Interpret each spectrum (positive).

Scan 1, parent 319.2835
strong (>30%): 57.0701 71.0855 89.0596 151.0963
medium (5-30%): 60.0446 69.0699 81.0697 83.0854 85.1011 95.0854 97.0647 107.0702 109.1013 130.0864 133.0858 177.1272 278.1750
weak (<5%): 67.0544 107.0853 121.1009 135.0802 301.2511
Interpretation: Ion formula C18H39O4+; adduct and structure open. It comes off at 7.4 min.

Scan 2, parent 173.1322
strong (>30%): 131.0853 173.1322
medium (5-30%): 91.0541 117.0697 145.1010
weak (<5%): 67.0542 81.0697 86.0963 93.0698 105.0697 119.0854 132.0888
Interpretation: Ion formula C13H17+; adduct and structure open. It comes off at 8.5 min.

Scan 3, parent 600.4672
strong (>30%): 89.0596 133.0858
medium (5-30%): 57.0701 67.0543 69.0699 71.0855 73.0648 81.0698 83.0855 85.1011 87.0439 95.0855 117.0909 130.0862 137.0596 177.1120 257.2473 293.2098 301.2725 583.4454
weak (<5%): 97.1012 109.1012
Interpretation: Main product ions: 133.0858 C6H13O3+, 89.0596 C4H9O2+, 71.0855 C5H11+, 57.0701 C4H9+. Ion formula C30H66NO10+; adduct and structure open. Likely class: Organooxygen compounds. It comes off at 7.3 min.

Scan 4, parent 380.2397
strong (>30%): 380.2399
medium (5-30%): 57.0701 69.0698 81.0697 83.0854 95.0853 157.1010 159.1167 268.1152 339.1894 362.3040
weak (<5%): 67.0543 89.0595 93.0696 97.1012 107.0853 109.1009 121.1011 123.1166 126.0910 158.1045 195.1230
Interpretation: Ion formula C19H35NNaO5+; adduct and structure open. Another ion of the same compound would help confirm this. It comes off at 7.0 min.

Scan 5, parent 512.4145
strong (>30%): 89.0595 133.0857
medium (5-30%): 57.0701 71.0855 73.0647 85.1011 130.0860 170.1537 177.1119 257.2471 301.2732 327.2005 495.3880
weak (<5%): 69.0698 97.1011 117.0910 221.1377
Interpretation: Ion formula C26H58NO8+; adduct and structure open. It comes off at 7.3 min.

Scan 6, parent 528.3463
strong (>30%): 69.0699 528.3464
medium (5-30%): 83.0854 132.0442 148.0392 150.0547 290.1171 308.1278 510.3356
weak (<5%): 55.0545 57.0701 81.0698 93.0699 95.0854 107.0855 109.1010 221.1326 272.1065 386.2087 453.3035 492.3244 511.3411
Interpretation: Main product ions: 510.3356 C35H44NO2+, 69.0699 C5H9+. Formula only (level 4): ion C35H46NO3+; adduct uncertain. It comes off at 10.0 min.

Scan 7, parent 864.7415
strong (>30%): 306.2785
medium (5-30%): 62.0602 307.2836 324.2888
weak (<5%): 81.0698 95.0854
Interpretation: No confident match or formula. It comes off at 10.2 min.

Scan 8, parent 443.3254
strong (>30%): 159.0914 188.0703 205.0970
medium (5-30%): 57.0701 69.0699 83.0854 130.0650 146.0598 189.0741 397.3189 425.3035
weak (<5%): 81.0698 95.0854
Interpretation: C27H42N2O3, [M+H]+: C16:0 N-Acyl Tryptophan or an isomer (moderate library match). CCCCCCCCCCCCCCCC(=O)NC(Cc1c[nH]c2ccccc12)C(=O)O The spectrum does not place double bonds or branches. (Organic acids and derivatives > Carboxylic acids and derivatives). It comes off at 8.1 min.

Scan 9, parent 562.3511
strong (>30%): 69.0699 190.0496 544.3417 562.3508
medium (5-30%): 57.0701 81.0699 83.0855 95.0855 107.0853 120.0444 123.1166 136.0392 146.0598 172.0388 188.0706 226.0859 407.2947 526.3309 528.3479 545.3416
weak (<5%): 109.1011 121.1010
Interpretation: Assigned ions: 544.3417 C35H46NO4+, 190.0496 C10H8NO3+, 69.0699 C5H9+. Formula only (level 4): ion C35H48NO5+; adduct uncertain. It comes off at 8.7 min.

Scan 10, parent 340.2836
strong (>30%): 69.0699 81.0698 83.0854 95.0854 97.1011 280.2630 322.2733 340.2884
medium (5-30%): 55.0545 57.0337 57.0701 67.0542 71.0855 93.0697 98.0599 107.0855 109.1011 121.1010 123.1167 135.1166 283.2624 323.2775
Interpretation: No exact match. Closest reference: MG 18:1 ([M+H-H2O]+ 339.2894), shifted by +0.9952 (+N -CH). That gives C20H38NO3+. The link is tentative. It comes off at 6.9 min.

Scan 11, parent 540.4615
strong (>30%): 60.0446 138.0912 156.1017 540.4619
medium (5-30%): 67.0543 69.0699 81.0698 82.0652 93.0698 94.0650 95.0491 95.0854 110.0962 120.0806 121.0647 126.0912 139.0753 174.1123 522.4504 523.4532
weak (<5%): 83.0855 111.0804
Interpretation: Assigned ions: 522.4504 C32H60NO4+, 174.1123 C8H16NO3+, 156.1017 C8H14NO2+, 138.0912 C8H12NO+, 126.0912 C7H12NO+, 60.0446 C2H6NO+. Level 4: C32H61NO5 | [M+H]+. It comes off at 9.4 min.

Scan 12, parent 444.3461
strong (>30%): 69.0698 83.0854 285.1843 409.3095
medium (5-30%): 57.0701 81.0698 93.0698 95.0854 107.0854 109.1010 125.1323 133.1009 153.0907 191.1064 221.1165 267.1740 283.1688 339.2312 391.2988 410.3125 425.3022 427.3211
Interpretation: Ion formula C28H46NO3+; adduct and structure open. It comes off at 7.6 min.

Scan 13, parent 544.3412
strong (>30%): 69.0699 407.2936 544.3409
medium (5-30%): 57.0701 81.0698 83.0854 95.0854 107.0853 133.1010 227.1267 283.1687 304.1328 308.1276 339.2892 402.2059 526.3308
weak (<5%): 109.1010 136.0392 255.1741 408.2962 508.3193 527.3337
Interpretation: Main product ions: 526.3308 C35H44NO3+, 407.2936 C28H39O2+, 69.0699 C5H9+. Level 4: C35H46NO4+. Co-elutes with scan 9, which gives this ion as a fragment: possibly formed in the source. It comes off at 8.6 min.

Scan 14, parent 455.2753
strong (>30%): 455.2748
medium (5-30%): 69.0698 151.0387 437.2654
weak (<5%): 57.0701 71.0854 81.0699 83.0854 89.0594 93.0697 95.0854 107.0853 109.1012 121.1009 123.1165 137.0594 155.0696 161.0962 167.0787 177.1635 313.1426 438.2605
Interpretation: Fragment formulas: 437.2654 C26H38NaO4+, 151.0387 C8H7O3+, 83.0854 C6H11+, 69.0698 C5H9+. Ion C26H40NaO5+, likely [M+Na]+ of C26H40O5; structure open. It comes off at 7.1 min.

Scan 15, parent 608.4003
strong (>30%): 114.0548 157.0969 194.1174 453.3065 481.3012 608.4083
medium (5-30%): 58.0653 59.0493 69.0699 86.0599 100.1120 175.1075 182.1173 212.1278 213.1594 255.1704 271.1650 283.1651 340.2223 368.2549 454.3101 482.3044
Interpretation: Fragments: 453.3065 C23H41N4O5+, 194.1174 C11H16NO2+. Tentative: cyclo[N(Me)Ala-bAla-D-OLeu-Pro-Ile-N(Me)Ile] (C31H53N5O7, [M+H]+), CCC(C)C1NC(=O)C2CCCN2C(=O)C(CC(C)C)OC(=O)CCNC(=O)C(C)N(C)C(=O)C(C(C)CC)N(C)C1=O, or a close isomer. Class: Peptidomimetics. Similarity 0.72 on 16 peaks. It comes off at 8.4 min.

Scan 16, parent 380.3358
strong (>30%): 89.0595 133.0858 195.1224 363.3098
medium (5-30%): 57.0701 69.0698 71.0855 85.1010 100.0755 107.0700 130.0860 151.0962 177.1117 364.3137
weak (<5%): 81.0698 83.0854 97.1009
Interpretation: Assigned ions: 363.3098 C20H43O5+, 195.1224 C8H19O5+. Ion formula C20H46NO5+; adduct and structure open. It comes off at 7.3 min.

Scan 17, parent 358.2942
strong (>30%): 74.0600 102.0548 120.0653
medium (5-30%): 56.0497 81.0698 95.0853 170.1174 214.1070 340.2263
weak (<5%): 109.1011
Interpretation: Formula C20H39NO4, ion [M+H]+. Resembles Thr-C16:0 (O=C(CCCCCCCCCCCCCCC)NC(C(=O)O)C(C)O) but not peak for peak; possibly an isomer. Alternative with the same formula: CCCCCCCCCCCCCCCC(=O)NC(CCO)C(=O)O. It comes off at 7.4 min.

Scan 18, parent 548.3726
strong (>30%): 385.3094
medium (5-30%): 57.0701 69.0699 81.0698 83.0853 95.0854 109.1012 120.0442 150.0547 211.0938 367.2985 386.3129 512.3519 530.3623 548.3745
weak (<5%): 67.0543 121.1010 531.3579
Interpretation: Tentative composition C35H50NO4+. It comes off at 8.6 min.

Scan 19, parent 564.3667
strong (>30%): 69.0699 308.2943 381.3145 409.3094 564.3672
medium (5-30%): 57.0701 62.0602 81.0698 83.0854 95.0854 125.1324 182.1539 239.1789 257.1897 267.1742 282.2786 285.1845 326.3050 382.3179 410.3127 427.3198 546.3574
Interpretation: Assigned ions: 409.3094 C28H41O2+, 381.3145 C27H41O+, 69.0699 C5H9+. Level 4: C35H50NO5+. It comes off at 9.0 min.

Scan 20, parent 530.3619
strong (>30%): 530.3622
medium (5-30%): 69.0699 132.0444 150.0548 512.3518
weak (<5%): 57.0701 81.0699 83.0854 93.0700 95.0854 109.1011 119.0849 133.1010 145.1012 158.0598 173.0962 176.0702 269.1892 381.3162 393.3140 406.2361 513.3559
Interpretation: The ion is best explained as C35H48NO3+. It comes off at 9.7 min.

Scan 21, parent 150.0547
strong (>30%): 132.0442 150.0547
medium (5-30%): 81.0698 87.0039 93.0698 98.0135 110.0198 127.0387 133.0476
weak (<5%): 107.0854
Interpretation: Ion C8H8NO2+, likely [M+H]+ of C8H7NO2; structure open. It comes off at 8.4 min.

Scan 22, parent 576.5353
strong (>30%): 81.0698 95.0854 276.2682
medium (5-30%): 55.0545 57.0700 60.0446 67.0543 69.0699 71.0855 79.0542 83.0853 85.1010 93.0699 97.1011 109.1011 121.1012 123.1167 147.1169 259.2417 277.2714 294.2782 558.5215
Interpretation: [M+H]+ of Cer 37:3;O2, C37H69NO3. It comes off at 10.8 min.

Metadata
Organism: Alternaria
MS platform: Q Exactive
Preparation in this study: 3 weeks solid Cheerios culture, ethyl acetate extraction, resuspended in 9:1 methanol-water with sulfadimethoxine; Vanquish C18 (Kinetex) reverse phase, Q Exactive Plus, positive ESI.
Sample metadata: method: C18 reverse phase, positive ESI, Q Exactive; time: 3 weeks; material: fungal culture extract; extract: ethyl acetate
Data set: Chemical and Genetic Fungal Diversity
Tags: LCMS, ALTERNARIA
